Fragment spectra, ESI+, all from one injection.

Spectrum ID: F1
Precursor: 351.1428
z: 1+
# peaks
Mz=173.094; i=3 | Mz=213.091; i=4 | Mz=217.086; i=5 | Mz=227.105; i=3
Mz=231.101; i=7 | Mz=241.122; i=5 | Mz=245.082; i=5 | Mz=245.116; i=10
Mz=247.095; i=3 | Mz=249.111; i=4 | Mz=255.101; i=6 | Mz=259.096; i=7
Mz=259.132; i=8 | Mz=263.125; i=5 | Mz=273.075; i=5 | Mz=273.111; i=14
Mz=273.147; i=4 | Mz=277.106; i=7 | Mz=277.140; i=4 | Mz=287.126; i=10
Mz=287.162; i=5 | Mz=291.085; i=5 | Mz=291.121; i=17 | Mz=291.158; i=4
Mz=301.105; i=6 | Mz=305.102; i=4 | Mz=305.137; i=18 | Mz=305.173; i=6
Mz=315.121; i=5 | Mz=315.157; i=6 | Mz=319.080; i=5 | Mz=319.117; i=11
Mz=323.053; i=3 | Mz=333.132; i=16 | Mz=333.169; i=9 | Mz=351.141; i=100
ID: C18H23O7+; most likely C18H22O7 as [M+H]+. No structure assigned. RT = 307 s

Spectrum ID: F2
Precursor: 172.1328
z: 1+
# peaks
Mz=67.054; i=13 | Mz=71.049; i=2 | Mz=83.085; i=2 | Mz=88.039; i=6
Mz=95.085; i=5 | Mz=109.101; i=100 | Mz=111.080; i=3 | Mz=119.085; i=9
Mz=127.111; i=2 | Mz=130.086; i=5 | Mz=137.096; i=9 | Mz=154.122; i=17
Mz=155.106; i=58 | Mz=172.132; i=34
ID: The ion is C9H18NO2+. RT = 311 s

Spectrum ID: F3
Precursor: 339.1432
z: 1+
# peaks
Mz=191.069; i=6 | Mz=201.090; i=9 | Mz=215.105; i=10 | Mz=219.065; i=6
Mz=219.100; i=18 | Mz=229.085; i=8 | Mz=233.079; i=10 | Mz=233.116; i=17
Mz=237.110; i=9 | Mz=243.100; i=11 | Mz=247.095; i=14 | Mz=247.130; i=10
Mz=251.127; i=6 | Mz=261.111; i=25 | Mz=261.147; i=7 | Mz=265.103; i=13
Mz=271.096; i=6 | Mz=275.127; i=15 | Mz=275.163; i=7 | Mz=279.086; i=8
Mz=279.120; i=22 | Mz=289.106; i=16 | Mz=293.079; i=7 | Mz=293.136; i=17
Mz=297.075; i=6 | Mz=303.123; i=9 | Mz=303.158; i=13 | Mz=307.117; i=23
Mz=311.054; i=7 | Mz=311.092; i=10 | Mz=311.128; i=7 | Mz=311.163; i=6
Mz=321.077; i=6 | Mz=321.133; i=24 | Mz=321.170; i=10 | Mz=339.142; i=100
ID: C17H23O7+; most likely C17H22O7 as [M+H]+. No structure assigned. RT = 316 s

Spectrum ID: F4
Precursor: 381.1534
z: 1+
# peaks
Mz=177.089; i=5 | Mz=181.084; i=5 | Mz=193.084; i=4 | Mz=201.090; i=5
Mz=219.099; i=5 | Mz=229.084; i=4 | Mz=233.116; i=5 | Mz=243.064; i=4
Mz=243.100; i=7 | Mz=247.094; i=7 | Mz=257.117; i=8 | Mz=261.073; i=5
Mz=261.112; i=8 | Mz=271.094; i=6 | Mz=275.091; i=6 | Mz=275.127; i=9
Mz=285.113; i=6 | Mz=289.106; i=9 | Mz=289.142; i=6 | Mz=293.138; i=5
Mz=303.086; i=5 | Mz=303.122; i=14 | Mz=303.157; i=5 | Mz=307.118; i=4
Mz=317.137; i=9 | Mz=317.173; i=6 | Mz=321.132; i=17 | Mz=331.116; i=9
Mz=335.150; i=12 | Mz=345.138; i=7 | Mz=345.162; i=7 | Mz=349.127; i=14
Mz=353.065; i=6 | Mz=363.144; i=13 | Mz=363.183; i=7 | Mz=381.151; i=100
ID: Peaks explained: 349.127 C18H21O7+, 321.132 C17H21O6+, 303.122 C17H19O5+. The ion is C19H25O8+. RT = 321 s

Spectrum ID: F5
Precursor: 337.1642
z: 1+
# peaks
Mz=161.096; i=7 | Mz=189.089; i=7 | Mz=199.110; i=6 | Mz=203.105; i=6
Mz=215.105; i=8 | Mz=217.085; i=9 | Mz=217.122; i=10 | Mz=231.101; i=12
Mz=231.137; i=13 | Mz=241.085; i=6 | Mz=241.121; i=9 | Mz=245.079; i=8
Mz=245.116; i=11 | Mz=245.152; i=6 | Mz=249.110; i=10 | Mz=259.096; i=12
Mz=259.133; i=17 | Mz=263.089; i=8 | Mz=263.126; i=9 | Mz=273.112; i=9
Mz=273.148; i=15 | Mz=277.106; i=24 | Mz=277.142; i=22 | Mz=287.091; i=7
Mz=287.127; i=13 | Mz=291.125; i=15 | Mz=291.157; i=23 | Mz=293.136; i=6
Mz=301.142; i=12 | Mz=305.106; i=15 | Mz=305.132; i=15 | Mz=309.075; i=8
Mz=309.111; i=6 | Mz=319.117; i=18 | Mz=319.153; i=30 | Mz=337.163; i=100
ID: Fragments: 319.153 C18H23O5+, 291.157 C17H23O4+, 277.142 C16H21O4+, 277.106 C15H17O5+. C18H25O6+; most likely C18H24O6 as [M+H]+. No structure assigned. RT = 326 s

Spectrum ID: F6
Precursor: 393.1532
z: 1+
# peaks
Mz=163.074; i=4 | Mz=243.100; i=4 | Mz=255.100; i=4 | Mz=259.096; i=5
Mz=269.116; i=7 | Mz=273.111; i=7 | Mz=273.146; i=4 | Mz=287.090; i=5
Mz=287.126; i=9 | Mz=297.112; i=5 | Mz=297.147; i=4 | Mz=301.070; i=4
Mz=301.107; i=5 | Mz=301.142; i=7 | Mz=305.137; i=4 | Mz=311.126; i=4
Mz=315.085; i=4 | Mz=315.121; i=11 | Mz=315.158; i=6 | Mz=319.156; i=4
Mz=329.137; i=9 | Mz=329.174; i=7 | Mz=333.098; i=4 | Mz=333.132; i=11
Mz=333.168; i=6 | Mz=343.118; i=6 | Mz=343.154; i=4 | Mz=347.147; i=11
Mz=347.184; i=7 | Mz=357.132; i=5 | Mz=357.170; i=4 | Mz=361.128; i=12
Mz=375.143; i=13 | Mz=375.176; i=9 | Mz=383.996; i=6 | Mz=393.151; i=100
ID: Best ion formula, uncertain: C20H25O8+. RT = 328 s

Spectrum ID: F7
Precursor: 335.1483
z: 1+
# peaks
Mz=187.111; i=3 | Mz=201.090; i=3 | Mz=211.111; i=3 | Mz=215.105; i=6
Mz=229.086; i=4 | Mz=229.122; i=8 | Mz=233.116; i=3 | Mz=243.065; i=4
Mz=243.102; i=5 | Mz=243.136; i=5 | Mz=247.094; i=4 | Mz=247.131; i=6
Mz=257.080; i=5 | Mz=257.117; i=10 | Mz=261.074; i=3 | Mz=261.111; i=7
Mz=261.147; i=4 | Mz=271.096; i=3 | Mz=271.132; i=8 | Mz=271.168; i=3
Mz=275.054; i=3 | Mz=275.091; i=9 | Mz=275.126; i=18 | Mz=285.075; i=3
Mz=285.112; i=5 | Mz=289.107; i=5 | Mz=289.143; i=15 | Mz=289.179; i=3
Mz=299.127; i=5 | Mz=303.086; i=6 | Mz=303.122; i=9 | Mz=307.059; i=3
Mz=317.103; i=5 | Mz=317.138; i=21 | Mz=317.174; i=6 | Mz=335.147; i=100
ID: The ion is C18H23O6+. RT = 328 s

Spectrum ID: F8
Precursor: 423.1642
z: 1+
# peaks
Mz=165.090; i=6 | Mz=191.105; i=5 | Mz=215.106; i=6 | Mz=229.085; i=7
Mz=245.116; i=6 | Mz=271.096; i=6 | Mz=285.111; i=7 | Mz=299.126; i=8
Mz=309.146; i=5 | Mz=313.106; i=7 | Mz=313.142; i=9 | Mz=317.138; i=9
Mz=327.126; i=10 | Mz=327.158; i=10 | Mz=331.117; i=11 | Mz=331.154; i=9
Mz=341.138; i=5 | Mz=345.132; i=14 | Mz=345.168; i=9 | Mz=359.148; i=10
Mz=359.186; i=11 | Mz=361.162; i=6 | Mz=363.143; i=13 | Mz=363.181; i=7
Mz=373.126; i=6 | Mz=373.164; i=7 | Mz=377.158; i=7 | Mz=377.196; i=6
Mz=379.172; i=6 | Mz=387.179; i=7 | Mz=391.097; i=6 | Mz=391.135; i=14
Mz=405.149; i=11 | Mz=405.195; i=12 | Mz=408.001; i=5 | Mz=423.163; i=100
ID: Assigned ions: 363.143 C19H23O7+, 345.132 C19H21O6+. The ion is C21H27O9+. RT = 338 s

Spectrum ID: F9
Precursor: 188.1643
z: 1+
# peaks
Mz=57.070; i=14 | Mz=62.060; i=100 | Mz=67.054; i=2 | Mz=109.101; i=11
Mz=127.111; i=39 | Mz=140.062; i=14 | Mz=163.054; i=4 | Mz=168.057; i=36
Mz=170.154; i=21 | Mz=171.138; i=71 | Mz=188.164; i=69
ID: The ion is C10H22NO2+. Class: Organonitrogen compounds. RT = 346 s

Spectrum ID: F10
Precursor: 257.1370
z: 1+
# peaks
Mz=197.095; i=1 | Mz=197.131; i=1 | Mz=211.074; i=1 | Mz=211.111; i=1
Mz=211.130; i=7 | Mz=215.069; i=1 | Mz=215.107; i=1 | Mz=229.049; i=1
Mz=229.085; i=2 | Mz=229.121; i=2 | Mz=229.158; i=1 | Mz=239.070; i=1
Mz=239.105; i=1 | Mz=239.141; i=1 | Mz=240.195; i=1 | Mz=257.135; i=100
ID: No confident match or formula. RT = 346 s

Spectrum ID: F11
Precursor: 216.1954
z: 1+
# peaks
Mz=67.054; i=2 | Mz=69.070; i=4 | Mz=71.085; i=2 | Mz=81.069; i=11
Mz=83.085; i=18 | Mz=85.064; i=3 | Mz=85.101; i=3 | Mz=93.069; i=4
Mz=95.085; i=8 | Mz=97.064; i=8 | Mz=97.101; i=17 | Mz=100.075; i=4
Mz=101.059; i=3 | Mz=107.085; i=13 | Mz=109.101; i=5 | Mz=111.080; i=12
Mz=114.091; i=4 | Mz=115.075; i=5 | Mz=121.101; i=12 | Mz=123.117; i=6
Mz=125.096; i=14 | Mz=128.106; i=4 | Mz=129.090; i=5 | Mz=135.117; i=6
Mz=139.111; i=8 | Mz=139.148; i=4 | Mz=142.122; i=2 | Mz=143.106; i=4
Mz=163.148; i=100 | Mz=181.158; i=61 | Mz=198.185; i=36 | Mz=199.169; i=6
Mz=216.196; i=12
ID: Peaks explained: 198.185 C12H24NO+, 181.158 C12H21O+, 163.148 C12H19+, 83.085 C6H11+. The ion is C12H26NO2+. RT = 360 s

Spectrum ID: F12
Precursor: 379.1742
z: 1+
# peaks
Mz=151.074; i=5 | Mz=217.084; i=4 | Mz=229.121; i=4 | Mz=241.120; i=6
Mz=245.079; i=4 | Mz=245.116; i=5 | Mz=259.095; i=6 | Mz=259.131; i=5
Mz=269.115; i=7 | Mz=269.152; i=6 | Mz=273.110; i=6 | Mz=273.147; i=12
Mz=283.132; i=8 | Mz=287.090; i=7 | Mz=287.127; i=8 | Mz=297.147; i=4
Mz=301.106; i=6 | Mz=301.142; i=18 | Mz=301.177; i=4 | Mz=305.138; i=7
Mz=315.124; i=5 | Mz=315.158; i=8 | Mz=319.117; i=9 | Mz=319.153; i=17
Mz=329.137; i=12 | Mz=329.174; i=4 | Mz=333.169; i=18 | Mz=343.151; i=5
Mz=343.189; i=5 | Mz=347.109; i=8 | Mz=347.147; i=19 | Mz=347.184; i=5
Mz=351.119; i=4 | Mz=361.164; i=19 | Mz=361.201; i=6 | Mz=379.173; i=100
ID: C20H27O7+; most likely C20H26O7 as [M+H]+. No structure assigned. RT = 385 s

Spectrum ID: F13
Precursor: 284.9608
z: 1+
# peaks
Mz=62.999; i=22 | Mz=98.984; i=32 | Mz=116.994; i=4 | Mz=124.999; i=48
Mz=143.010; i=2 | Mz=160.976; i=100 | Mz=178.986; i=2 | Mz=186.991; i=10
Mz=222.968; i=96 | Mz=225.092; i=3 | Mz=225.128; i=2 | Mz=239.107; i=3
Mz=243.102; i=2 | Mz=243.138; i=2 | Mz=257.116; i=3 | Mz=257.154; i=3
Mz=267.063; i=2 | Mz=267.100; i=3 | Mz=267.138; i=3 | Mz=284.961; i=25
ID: Putatively Tris(2-chloroethyl) phosphate (C6H12Cl3O4P, [M+H]+): O=P(OCCCl)(OCCCl)OCCCl. Belongs to Organic acids and derivatives / Organic phosphoric acids and derivatives. RT = 395 s

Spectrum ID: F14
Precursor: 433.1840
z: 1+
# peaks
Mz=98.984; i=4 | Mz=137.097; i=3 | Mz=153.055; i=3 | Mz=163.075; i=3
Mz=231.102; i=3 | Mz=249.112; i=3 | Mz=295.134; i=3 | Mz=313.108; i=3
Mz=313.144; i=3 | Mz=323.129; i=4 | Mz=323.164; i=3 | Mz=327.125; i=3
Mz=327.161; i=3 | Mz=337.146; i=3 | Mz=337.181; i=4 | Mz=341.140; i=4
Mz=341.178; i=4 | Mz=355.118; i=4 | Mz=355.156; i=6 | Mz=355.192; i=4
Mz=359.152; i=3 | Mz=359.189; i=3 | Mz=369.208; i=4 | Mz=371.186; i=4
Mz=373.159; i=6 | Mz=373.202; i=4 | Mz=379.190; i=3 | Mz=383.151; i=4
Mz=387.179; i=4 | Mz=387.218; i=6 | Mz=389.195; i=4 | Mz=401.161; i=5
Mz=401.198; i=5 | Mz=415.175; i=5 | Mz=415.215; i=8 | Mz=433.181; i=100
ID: Unassigned. RT = 415 s

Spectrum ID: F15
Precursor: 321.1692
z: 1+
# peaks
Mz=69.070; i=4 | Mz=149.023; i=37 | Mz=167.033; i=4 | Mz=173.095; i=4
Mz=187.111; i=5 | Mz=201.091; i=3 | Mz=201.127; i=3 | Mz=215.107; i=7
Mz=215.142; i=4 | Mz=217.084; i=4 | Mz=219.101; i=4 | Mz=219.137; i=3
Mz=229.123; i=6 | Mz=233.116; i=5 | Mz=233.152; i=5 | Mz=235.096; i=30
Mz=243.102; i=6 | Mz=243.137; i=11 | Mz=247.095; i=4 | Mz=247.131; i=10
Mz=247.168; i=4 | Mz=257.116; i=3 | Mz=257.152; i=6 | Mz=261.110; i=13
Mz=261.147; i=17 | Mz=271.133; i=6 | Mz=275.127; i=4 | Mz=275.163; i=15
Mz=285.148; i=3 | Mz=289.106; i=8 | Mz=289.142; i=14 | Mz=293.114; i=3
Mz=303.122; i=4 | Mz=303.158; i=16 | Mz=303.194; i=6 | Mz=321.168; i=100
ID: Fragment formulas: 235.096 C13H15O4+, 149.023 C8H5O3+. C18H25O5+; most likely C18H24O5 as [M+H]+. No structure assigned. RT = 426 s

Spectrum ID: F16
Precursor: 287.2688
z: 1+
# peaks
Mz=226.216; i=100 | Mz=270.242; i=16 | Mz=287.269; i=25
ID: C16H35N2O2+; most likely C16H34N2O2 as [M+H]+. No structure assigned. RT = 426 s.
Chance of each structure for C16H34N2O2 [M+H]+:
  N-[2-(2-hydroxyethylamino)ethyl]dodecanamide, CCCCCCCCCCCC(=O)NCCNCCO, p=0.23
  other, p=0.77

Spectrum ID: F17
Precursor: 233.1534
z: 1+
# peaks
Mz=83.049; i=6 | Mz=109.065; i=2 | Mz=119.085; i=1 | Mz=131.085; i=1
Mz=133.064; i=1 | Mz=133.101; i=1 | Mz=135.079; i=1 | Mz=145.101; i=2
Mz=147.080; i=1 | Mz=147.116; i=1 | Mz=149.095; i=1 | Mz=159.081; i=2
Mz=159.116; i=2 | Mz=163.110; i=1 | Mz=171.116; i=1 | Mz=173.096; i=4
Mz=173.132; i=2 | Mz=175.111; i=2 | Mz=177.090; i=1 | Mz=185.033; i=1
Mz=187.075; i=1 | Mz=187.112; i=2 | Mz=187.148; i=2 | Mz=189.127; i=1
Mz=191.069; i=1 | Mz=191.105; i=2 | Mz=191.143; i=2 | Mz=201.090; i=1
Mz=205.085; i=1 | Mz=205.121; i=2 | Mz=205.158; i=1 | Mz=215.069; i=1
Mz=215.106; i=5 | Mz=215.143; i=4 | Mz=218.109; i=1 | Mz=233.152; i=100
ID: Peaks explained: 215.143 C15H19O+, 173.096 C12H13O+, 83.049 C5H7O+. The ion is C15H21O2+. RT = 432 s

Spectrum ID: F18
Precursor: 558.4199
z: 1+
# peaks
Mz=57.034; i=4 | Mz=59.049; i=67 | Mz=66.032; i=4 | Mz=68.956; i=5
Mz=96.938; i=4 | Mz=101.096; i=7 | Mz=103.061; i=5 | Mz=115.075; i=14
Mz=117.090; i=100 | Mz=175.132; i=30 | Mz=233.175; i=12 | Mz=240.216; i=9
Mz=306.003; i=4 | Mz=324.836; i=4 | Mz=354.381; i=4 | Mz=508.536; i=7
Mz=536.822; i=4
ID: PPG (9), CC(O)COC(C)COC(C)COC(C)COC(C)COC(C)COC(C)COC(C)COC(C)CO; C27H56O10, [M+NH4]+. No standard was run. Class: Organooxygen compounds. RT = 453 s.
Chance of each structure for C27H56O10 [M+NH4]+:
  PPG (9), CC(O)COC(C)COC(C)COC(C)COC(C)COC(C)COC(C)COC(C)COC(C)CO, p=0.93
  other, p=0.07

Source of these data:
Acquired on: Q Exactive
Run details: run type: blank
Data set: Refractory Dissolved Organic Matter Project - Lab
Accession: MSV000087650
